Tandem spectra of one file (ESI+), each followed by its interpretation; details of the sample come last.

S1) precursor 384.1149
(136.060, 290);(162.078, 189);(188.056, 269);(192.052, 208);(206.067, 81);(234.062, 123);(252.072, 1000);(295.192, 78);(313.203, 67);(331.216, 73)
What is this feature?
Tentative: S-N6-succinyladenosine (C14H17N5O8, [M+H]+), O=C(O)CC(Nc1ncnc2c1ncn2C1OC(CO)C(O)C1O)C(=O)O, or a close isomer. Retention time: 47 s.
Fragment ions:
- 252.072 C9H10N5O4+
- 192.052 C7H6N5O2+
- 162.078 C7H8N5+
- 136.060 C4H10NO4+

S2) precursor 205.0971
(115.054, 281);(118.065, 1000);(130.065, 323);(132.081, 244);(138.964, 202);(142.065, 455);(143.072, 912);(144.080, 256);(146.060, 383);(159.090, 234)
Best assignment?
Tentative: Tryptophan (C11H12N2O2, [M+H]+), NC(Cc1c[nH]c2ccccc12)C(=O)O, or a close isomer. Retention time: 63 s.
Fragment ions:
- 146.060 C9H8NO+ (C2H5NO lost)
- 144.080 C10H10N+ (CH3NO2 lost)
- 142.065 C10H8N+ (CH5NO2 lost)
- 132.081 C9H10N+ (C2H3NO2 lost)
- 130.065 C9H8N+ (C2H5NO2 lost)
- 118.065 C8H8N+ (C3H5NO2 lost)
- 115.054 C9H7+ (C2H6N2O2 lost)

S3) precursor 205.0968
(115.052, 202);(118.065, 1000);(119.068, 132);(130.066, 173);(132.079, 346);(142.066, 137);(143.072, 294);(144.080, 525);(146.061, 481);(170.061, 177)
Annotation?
Tentative: Tryptophan (C11H12N2O2, [M+H]+), NC(Cc1c[nH]c2ccccc12)C(=O)O, or a close isomer. Retention time: 65 s.
Fragment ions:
- 170.061 C11H8NO+ (H2O + NH3 lost)
- 146.061 C9H8NO+ (C2H5NO lost)
- 144.080 C10H10N+ (CH3NO2 lost)
- 142.066 C10H8N+ (CH5NO2 lost)
- 132.079 C9H10N+ (C2H3NO2 lost)
- 130.066 C9H8N+ (C2H5NO2 lost)
- 118.065 C8H8N+ (C3H5NO2 lost)

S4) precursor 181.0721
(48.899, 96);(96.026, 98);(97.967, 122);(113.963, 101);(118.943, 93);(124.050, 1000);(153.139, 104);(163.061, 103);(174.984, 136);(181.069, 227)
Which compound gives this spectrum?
C7H9N4O2+; most likely C7H8N4O2 as [M+H]+. No structure assigned. Retention time: 67 s.
Ranked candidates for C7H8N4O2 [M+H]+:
- Theophylline, Cn1c(=O)c2[nH]cnc2n(C)c1=O 36%
- Cn1c2ncnc-2c(O)n(C)c1=O 16%
- Paraxanthine, Cn1c(O)nc2ncn(C)c2c1=O 7%
- something else 41%
Fragment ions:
- 163.061 C7H7N4O+ (H2O lost)
- 124.050 C5H6N3O+ (C2H3NO lost)

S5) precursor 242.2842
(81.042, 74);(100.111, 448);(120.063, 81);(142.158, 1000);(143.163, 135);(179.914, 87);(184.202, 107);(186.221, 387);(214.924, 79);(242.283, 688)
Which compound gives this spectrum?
The ion is C16H36N+. Likely class: Organonitrogen compounds. Retention time: 287 s.
Fragment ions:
- 242.283 precursor
- 186.221 C12H28N+ (C4H8 lost)
- 142.158 C9H20N+
- 100.111 C6H14N+

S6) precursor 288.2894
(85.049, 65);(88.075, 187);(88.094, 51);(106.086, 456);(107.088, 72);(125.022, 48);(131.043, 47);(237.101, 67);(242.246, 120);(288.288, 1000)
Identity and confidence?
The ion is C17H38NO2+. Retention time: 328 s.
Ranked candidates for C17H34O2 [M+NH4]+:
- Methyl hexadecanoate, CCCCCCCCCCCCCCCC(=O)OC 30%
- FA 17:0, CCCCCCCCCCCCCCCCC(=O)O 20%
- something else 50%
Fragment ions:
- 288.288 precursor
- 242.246 C15H32NO+ (C2H6O lost)
- 106.086 C4H12NO2+
- 88.075 C4H10NO+

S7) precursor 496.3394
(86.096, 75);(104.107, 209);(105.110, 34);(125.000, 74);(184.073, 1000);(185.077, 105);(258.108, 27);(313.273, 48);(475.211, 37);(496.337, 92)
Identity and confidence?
Fragments are those of a lysophosphatidylcholine. Mass fits LPC 16:0, C24H50NO7P, as [M+H]+. Retention time: 395 s.
Fragment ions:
- 496.337 precursor
- 313.273 C19H37O3+
- 184.073 C5H15NO4P+
- 125.000 C2H6O4P+
- 104.107 C5H14NO+
- 86.096 C5H12N+

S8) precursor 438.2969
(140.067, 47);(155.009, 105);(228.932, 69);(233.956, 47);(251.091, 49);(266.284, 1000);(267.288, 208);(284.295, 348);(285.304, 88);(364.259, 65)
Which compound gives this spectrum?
C21H45NO6P+; most likely C21H44NO6P as [M+H]+. No structure assigned. Likely class: Glycerophospholipids. Retention time: 401 s.
Fragment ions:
- 364.259 C18H39NO4P+ (C3H6O2 lost)
- 284.295 C18H38NO+
- 266.284 C18H36N+
- 155.009 C3H8O5P+

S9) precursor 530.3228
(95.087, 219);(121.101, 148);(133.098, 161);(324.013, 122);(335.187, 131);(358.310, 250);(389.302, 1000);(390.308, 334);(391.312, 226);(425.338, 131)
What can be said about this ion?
Fragments are those of a lysophosphatidylethanolamine. Mass fits LPE 22:4, C27H48NO7P, as [M+H]+. Retention time: 402 s.
Fragment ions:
- 389.302 C25H41O3+
- 358.310 C24H40NO+
- 121.101 C9H13+

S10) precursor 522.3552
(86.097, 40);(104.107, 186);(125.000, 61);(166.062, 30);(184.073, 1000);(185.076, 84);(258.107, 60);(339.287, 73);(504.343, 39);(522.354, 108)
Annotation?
Fragments are those of a lysophosphatidylcholine. Mass fits LPC 18:1, C26H52NO7P, as [M+H]+. Retention time: 403 s.
Fragment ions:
- 522.354 precursor
- 339.287 C21H39O3+
- 258.107 C8H21NO6P+
- 184.073 C5H15NO4P+
- 125.000 C2H6O4P+
- 104.107 C5H14NO+
- 86.097 C5H12N+

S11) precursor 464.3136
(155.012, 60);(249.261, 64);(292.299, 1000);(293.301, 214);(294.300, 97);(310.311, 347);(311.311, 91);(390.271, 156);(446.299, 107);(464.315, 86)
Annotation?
C23H47NO6P+; most likely C23H46NO6P as [M+H]+. No structure assigned. Retention time: 409 s.
Ranked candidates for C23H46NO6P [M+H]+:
- CCCCCC=CCC=CCCCCCCCCNCCOP(=O)(O)OCC(O)CO (in silico) 14%
- something else 86%
Fragment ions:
- 464.315 precursor
- 446.299 C23H45NO5P+ (H2O lost)
- 310.311 C20H40NO+
- 292.299 C20H38N+

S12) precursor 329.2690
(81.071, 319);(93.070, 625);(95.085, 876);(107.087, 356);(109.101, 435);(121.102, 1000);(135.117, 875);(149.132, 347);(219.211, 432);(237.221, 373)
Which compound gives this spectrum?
C19H37O4+; most likely C19H36O4 as [M+H]+. No structure assigned. Likely class: Glycerolipids. Retention time: 448 s.
Fragment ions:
- 237.221 C16H29O+ (C3H8O3 lost)
- 219.211 C16H27+
- 149.132 C11H17+
- 135.117 C10H15+
- 121.102 C9H13+
- 109.101 C8H13+
- 107.087 C8H11+
- 95.085 C7H11+
- 93.070 C7H9+

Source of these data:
Organism or sample type: Homo sapiens
Mass spectrometer: maXis
Preparation in this study: Breast milk extracted with different solvents; C18 reversed-phase UHPLC, Bruker maXis Impact, positive mode LC-MS/MS.
Study design: Human breast milk was extracted with different solvents to compare extraction efficiency for untargeted metabolomics. Runs include blanks, dilution tests and solvent screen samples.
Material: breast milk
Method: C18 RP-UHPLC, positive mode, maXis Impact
Data set: Breast Milk metabolomics - Solvent Screen
Keywords: Breast Milk
Accession: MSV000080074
